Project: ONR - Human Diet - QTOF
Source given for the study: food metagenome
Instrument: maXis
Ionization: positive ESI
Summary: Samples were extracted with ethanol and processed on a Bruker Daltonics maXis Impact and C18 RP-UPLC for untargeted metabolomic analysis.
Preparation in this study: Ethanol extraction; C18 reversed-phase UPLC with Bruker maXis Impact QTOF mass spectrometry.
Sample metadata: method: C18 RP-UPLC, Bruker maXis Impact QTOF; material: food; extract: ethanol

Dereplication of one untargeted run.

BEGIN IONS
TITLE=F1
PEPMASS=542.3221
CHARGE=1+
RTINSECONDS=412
542.322 15 precursor
502.331 2
485.254 4
484.252 26
483.248 100 C23H41NaO7P+ (C3H9N lost)
473.197 2
439.224 3
338.279 4
337.275 14 C21H37O3+
184.074 2
146.982 21 C2H5NaO4P+
105.110 2
104.107 35 C5H14NO+
86.097 4 C5H12N+
END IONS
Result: C26H50NNaO7P+; most likely C26H50NO7P as [M+Na]+. No structure assigned. Confidence 0.99.

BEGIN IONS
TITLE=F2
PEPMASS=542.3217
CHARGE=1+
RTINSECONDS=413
542.322 14 precursor
485.256 3
484.252 25
483.249 100 C23H41NaO7P+ (C3H9N lost)
439.221 2
338.278 3
337.274 15 C21H37O3+
184.071 2
176.993 1
146.982 28 C2H5NaO4P+
105.111 2
104.107 29 C5H14NO+
95.087 2
86.097 6 C5H12N+
END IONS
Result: C26H50NNaO7P+; most likely C26H50NO7P as [M+Na]+. No structure assigned. Likely class: Glycerophospholipids. Confidence 0.99.

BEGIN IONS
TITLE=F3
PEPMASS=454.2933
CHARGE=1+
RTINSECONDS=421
315.280 4
314.278 19
313.274 100 C19H37O3+
283.284 4
282.280 17 C18H36NO+
239.238 2
173.019 3
155.010 5 C3H8O5P+
109.101 3
98.984 5 H4O4P+
97.101 2
95.087 2
85.102 3
71.086 3
END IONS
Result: Level 3: LPE 16:0 | C21H44NO7P | [M+H]+.

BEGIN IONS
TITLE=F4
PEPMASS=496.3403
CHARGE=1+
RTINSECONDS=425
496.339 12 precursor
479.333 1
478.329 4
314.277 1
313.274 4 C19H37O3+
258.109 2
185.077 6
184.073 100 C5H15NO4P+
166.063 1
125.000 8 C2H6O4P+
105.110 1
104.107 25 C5H14NO+
86.097 6 C5H12N+
END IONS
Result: LPC 16:0, C24H50NO7P, [M+H]+; lysophosphatidylcholine by its class-specific fragments.

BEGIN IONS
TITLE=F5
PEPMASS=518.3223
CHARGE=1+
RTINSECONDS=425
518.326 12 precursor
461.255 6
460.251 28
459.248 100 C21H41NaO7P+ (C3H9N lost)
415.222 2 C19H37NaO6P+
337.273 3
314.274 3
313.274 21 C19H37O3+
185.077 3
184.073 41
176.991 2
146.982 28 C2H5NaO4P+
104.107 35 C5H14NO+
86.097 5 C5H12N+
END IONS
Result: Level 3: C24H50NO7P | [M+Na]+ | LPC 16:0 or isomer. Branching and the place of the chain on the backbone are not determined.

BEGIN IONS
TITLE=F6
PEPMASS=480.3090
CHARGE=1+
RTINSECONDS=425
340.293 19
339.291 100 C21H39O3+
337.274 9 C21H37O3+
313.275 5 C19H37O3+
308.297 9
265.249 5
163.149 5 C12H19+
151.150 5
142.948 6
124.938 8
121.103 5
107.085 6 C8H11+
95.085 6 C7H11+
END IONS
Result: lysophosphatidylethanolamine; LPE 18:1; C23H46NO7P; [M+H]+.

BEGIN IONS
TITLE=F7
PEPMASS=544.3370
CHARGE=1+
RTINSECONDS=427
544.341 23 precursor
486.264 12
485.263 46 C23H43NaO7P+ (C3H9N lost)
483.250 6
473.196 3
457.233 3
340.294 17
339.287 52 C19H40NaO3+
337.273 3
147.985 3
146.982 100 C2H5NaO4P+
109.101 4
95.086 5 C7H11+
86.097 8 C5H12N+
END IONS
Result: C26H52NNaO7P+; most likely C26H52NO7P as [M+Na]+. No structure assigned. Likely class: Glycerophospholipids. Confidence 0.96.

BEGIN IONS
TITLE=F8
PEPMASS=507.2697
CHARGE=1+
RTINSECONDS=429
507.269 93 precursor
489.258 7 C22H43NaO8P+ (H2O lost)
433.235 12
416.229 4
415.220 36
353.267 5 C19H38NaO4+
315.278 4
314.278 26
313.274 93 C19H37O3+
269.041 18 C6H15NaO8P+
257.250 5
196.008 4
195.004 100 C3H9NaO6P+
176.993 42 C3H7NaO5P+
END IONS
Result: [M+Na]+ of LPG 16:0, C22H45O9P. Confidence 0.91.

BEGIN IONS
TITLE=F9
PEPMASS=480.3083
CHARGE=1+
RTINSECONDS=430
341.296 5
340.293 24
339.289 100 C21H39O3+
313.273 53 C19H37O3+
309.300 3
308.294 15 C20H38NO+
265.253 4
173.021 6 C3H10O6P+
155.010 8 C3H8O5P+
121.102 4 C9H13+
109.101 3
98.984 4 H4O4P+
95.087 4
81.070 5 C6H9+
END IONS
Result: Level 3: LPE 18:1 | C23H46NO7P | [M+H]+.

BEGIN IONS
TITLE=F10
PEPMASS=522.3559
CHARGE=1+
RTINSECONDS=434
522.356 12 precursor
505.349 1
504.347 4
339.292 4
258.110 2
185.076 6
184.073 100 C5H15NO4P+
166.063 1
125.000 6 C2H6O4P+
105.111 2
104.107 25 C5H14NO+
86.097 5 C5H12N+
END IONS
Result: LPC 18:1, C26H52NO7P, [M+H]+; lysophosphatidylcholine by its class-specific fragments.

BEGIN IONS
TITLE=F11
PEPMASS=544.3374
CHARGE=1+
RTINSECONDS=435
544.337 13 precursor
542.318 3
541.325 16
487.265 3
486.267 24
485.264 100 C23H43NaO7P+ (C3H9N lost)
483.256 3
441.233 4
340.294 3
339.289 19 C21H39O3+
146.981 18 C2H5NaO4P+
105.109 3
104.107 40 C5H14NO+
86.096 5 C5H12N+
END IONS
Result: Tentative: LPC 18:1 (C26H52NO7P, [M+Na]+).

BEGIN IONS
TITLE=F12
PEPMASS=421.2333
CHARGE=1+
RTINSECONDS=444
421.232 100 precursor
419.183 73
322.146 16
321.144 97 C12H27NaO6P+
222.064 5
221.055 31 C6H15NaO5P+
203.047 13
149.011 7
146.981 62 C2H5NaO4P+
141.089 4
130.999 9
END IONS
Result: C18H39NaO7P+; most likely C18H39O7P as [M+Na]+. No structure assigned. Likely class: Organic phosphoric acids and derivatives. Confidence 0.96.
Structure candidates for C18H39O7P [M+Na]+, most likely first: Tri(butoxyethyl)phosphate, CCCCOCCOP(=O)(OCCOCCCC)OCCOCCCC, p=17% | not listed, p=83%

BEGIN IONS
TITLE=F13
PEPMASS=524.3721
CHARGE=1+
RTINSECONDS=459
524.372 20 precursor
507.363 1
506.361 5 C26H53NO6P+ (H2O lost)
342.309 2
341.306 3
258.110 3
186.079 1
185.077 9
184.073 100 C5H15NO4P+
166.065 1
125.000 6 C2H6O4P+
105.110 1
104.107 20 C5H14NO+
86.097 4 C5H12N+
END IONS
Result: lysophosphatidylcholine; LPC 18:0; C26H54NO7P; [M+H]+.

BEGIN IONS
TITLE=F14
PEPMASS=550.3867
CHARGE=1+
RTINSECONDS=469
550.388 21 precursor
547.489 2
533.382 3
532.371 6
367.317 5
258.109 6
206.934 2
185.077 12
184.073 100 C5H15NO4P+
125.000 7 C2H6O4P+
105.114 2
104.107 22 C5H14NO+
86.096 3
END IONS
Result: [M+H]+ of LPC 20:1, C28H56NO7P (rule-based lipid annotation).

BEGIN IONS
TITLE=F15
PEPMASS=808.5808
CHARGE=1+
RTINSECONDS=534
808.579 13 precursor
750.555 8
750.510 10
749.511 18 C41H75NaO8P+ (C3H9N lost)
626.521 7
625.519 14
604.535 7
583.407 5
547.442 5
184.074 100
146.983 16 C2H5NaO4P+
END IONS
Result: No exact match. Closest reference: PC 36:1 ([M+Na]+ 810.5983), shifted by -2.0157 (-H2). 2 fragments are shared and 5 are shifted. Ion C44H84NNaO8P+, neutral C44H84NO8P. The link is tentative.

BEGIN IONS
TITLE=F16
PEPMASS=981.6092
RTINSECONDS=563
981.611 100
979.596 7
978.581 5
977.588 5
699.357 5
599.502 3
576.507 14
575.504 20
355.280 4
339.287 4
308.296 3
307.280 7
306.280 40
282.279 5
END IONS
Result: Not annotated.

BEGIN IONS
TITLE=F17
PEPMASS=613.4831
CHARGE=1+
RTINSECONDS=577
613.482 100 precursor
595.471 18 C39H63O4+ (H2O lost)
337.272 15
335.258 40 C21H35O3+
261.222 24 C18H29O+
259.206 16 C18H27O+
173.132 12 C13H17+
159.117 14 C12H15+
147.116 13 C11H15+
135.117 14 C10H15+
133.102 13 C10H13+
121.102 13 C9H13+
109.102 13 C8H13+
95.086 16 C7H11+
END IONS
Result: Ion formula C39H65O5+; adduct and structure open. Likely class: Glycerolipids. Confidence 1.00.

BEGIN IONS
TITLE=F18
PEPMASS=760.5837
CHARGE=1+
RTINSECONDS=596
760.586 8 precursor
758.565 3
758.019 4
757.511 3
457.236 2
394.303 4
393.298 13
337.274 3
335.260 2
185.077 11
184.073 100 C5H15NO4P+
135.118 2
125.001 3
123.042 2
END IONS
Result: Fragments are those of a phosphatidylcholine. Mass fits PC 34:1, C42H82NO8P, as [M+H]+.

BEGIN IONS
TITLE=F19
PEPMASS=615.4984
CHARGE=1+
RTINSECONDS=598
615.497 100 precursor
598.491 21
597.490 35 C39H65O4+ (H2O lost)
541.462 14 C36H61O3+ (C3H6O2 lost)
523.455 13
338.279 16
337.273 57 C21H37O3+
335.259 35 C21H35O3+
261.223 27
149.132 20 C11H17+
135.115 17
133.101 14 C10H13+
119.088 15
109.102 33 C8H13+
END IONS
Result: Best ion formula, uncertain: C39H67O5+.

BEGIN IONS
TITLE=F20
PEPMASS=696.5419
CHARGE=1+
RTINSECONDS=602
696.533 4
599.504 7 C39H67O4+ (CH7NO4 lost)
598.488 4
597.488 8 C39H65O4+ (CH9NO4 lost)
534.490 4 C34H64NO3+
518.495 7 C34H64NO2+
517.482 8
516.478 19 C34H62NO2+
280.264 11 C18H34NO+
272.260 5
263.257 25
262.253 100 C18H32N+
250.252 8
245.227 5 C18H29+
END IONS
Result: C40H74NO8+; most likely C40H73NO8 as [M+H]+. No structure assigned. Likely class: Sphingolipids. Confidence 0.96.

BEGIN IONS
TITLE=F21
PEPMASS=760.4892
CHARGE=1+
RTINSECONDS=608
760.488 66 precursor
719.453 4
718.450 17
717.446 36 C39H67NaO8P+ (C2H5N lost)
621.476 8
620.473 36
619.470 79 C39H64NaO4+
599.497 6
598.491 18
597.489 35 C39H65O4+
439.222 5 C21H37NaO6P+
184.073 21
164.008 100 C2H8NNaO4P+
120.966 41
END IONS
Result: Ion formula C41H72NNaO8P+; adduct and structure open. Likely class: Glycerophospholipids. Confidence 0.98.

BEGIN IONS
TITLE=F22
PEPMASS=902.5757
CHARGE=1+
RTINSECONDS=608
902.578 4 precursor
884.560 2
818.535 2
601.510 11
600.507 45
599.503 100 C39H67O4+
304.078 2
286.068 5 C8H17NO8P+
263.237 4 C18H31O+
220.037 3
208.037 2
206.103 6 C8H16NO5+
188.092 15 C8H14NO4+
123.117 2
END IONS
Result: C47H85NO13P+; most likely C47H84NO13P as [M+H]+. No structure assigned. Confidence 0.98.
Structure candidates for C47H84NO13P [M+H]+, most likely first: CCCCCC=CCC=CCCCCCCCC(=O)OCC(COP(=O)(O)OCCNCC1(O)OCC(O)C(O)C1O)OC(=O)CCCCCCCC=CCC=CCCCCC (in silico), p=22% | not listed, p=78%

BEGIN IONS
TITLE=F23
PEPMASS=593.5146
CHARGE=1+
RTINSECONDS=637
576.508 11
575.502 23
338.277 17
337.273 75 C21H37O3+
314.277 21
313.274 100 C19H37O3+
263.237 18 C18H31O+
257.247 5 C16H33O2+
245.227 7 C18H29+
239.237 7 C16H31O+
137.133 5 C10H17+
123.118 6 C9H15+
109.101 11 C8H13+
95.086 13 C7H11+
END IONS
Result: C37H69O5+; most likely C37H68O5 as [M+H]+. No structure assigned. Likely class: Glycerolipids. Confidence 1.00.

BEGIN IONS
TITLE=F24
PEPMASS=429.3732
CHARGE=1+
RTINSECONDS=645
429.372 12 precursor
233.154 7 C15H21O2+
219.137 9
205.122 12 C13H17O2+
201.126 4
191.107 14 C12H15O2+
177.091 14 C11H13O2+
175.112 6 C12H15O+
167.072 5
166.094 12
165.091 100 C10H13O2+
163.112 12 C11H15O+
149.095 7
135.081 4 C9H11O+
END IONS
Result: Ion formula C29H49O2+; adduct and structure open. Likely class: Prenol lipids. Confidence 0.98.

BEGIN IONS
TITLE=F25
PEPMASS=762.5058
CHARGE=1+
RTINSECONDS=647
762.503 72 precursor
721.467 6
720.463 19
719.463 38 C39H69NaO8P+ (C2H5N lost)
623.487 7
622.488 28
621.489 65
600.507 15
599.505 35 C39H67O4+
457.239 5
439.223 7 C21H37NaO6P+
184.073 14
164.009 100 C2H8NNaO4P+
120.966 30
END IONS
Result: Ion formula C41H74NNaO8P+; adduct and structure open. Likely class: Glycerophospholipids. Confidence 0.95.

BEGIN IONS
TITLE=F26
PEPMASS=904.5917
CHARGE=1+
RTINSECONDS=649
904.592 4 precursor
901.558 9
820.550 7 C46H79NO9P+ (CH8O4 lost)
603.530 11
602.523 51
601.519 100 C39H69O4+
599.502 5 C39H67O4+
326.063 22 C10H17NO9P+
304.077 6
290.039 6
286.067 4
220.037 8 C7H11NO5P+
206.017 6
188.094 9
END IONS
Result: C47H87NO13P+; most likely C47H86NO13P as [M+H]+. No structure assigned. Likely class: Glycerophospholipids. Confidence 0.94.
Structure candidates for C47H86NO13P [M+H]+, most likely first: CCCCCC=CCC=CCCCCCCCC(=O)OC(COC(=O)CCCCCCCC=CCCCCCCCC)COP(=O)(O)OCCNCC1(O)OCC(O)C(O)C1O (in silico), p=10% | not listed, p=90%

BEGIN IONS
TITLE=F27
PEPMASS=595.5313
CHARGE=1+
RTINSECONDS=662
578.520 12
577.523 38
340.293 31
339.290 97 C21H39O3+
314.277 19
313.273 100 C19H37O3+
265.250 11
257.250 8
247.241 7
239.237 7 C16H31O+
135.116 11
121.101 6 C9H13+
109.101 10 C8H13+
95.087 10
END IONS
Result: Best ion formula, uncertain: C37H71O5+.

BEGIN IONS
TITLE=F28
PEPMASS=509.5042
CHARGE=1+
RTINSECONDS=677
507.330 15
310.312 35 C20H40NO+
299.306 11 C18H39N2O+
283.283 23
282.280 100 C18H36NO+
281.295 17 C18H37N2+
271.274 15 C16H35N2O+
255.253 17
254.248 88 C16H32NO+
253.266 22
227.220 15
226.217 35 C14H28NO+
181.083 12
123.042 11
END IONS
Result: C32H65N2O2+; most likely C32H64N2O2 as [M+H]+. No structure assigned. Likely class: Fatty Acyls. Confidence 0.93.
Structure candidates for C32H64N2O2 [M+H]+, most likely first: N-[2-(tetradecanoylamino)ethyl]hexadecanamide, CCCCCCCCCCCCCCCC(=O)NCCNC(=O)CCCCCCCCCCCCC, p=50% | not listed, p=50%

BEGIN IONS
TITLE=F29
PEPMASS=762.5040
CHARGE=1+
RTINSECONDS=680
762.503 78 precursor
759.477 8
721.470 6
720.466 13
719.463 48 C39H69NaO8P+ (C2H5N lost)
623.502 7
622.487 33
621.484 80 C39H66NaO4+
600.499 15
599.503 48
457.236 7 C23H38O7P+
439.237 8
164.008 100 C2H8NNaO4P+
120.967 33
END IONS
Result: C41H74NNaO8P+; most likely C41H74NO8P as [M+Na]+. No structure assigned. Likely class: Glycerophospholipids. Confidence 0.94.

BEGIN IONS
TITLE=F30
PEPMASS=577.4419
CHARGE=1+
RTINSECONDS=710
577.444 100 precursor
575.415 15
575.314 4
433.325 11
412.349 6
411.347 22 C25H47O4+
405.300 7 C23H42NaO4+
384.326 4
383.316 19 C23H43O4+
377.266 11 C21H38NaO4+
356.288 6
355.285 15 C21H39O4+
155.144 12 C10H19O+
127.112 5 C8H15O+
END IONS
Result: C33H62NaO6+; most likely C33H62O6 as [M+Na]+. No structure assigned. Likely class: Glycerolipids. Confidence 0.97.

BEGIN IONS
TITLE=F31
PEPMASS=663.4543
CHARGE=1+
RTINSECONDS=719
663.453 18 precursor
609.398 3
608.391 18
607.392 38 C38H56O4P+ (C4H8 lost)
553.331 3
552.332 21
551.327 62 C34H48O4P+
497.281 5
496.270 33
495.266 100 C30H40O4P+
440.208 7
439.204 33 C26H32O4P+
384.147 2
383.139 7
END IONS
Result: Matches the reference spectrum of Tris(2,4-di-tert-butylphenyl)phosphate. Formula C42H63O4P, ion [M+H]+, structure CC(C)(C)c1ccc(OP(=O)(Oc2ccc(C(C)(C)C)cc2C(C)(C)C)Oc2ccc(C(C)(C)C)cc2C(C)(C)C)c(C(C)(C)C)c1.

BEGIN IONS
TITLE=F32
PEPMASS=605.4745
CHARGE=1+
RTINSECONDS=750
605.475 100 precursor
603.399 3
461.362 6 C27H50NaO4+
440.380 5
439.379 10 C27H51O4+
411.343 2
406.295 5
405.297 13 C23H42NaO4+
384.320 7
383.315 22
183.175 8 C12H23O+
127.111 6 C8H15O+
109.102 3 C8H13+
95.085 2 C7H11+
END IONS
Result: C35H66NaO6+; most likely C35H66O6 as [M+Na]+. No structure assigned. Likely class: Glycerolipids. Confidence 0.97.

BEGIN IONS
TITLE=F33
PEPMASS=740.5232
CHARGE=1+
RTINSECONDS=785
737.493 3
601.508 11
600.506 57
599.503 100 C39H67O4+
461.205 3
337.275 6 C21H37O3+
306.279 6 C20H36NO+
264.238 3
263.239 7
175.149 2
149.134 2
137.133 2
123.117 3
95.087 2
END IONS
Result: phosphatidylethanolamine; PE 36:4; C41H74NO8P; [M+H]+. Sum composition; the individual chains are not resolved.
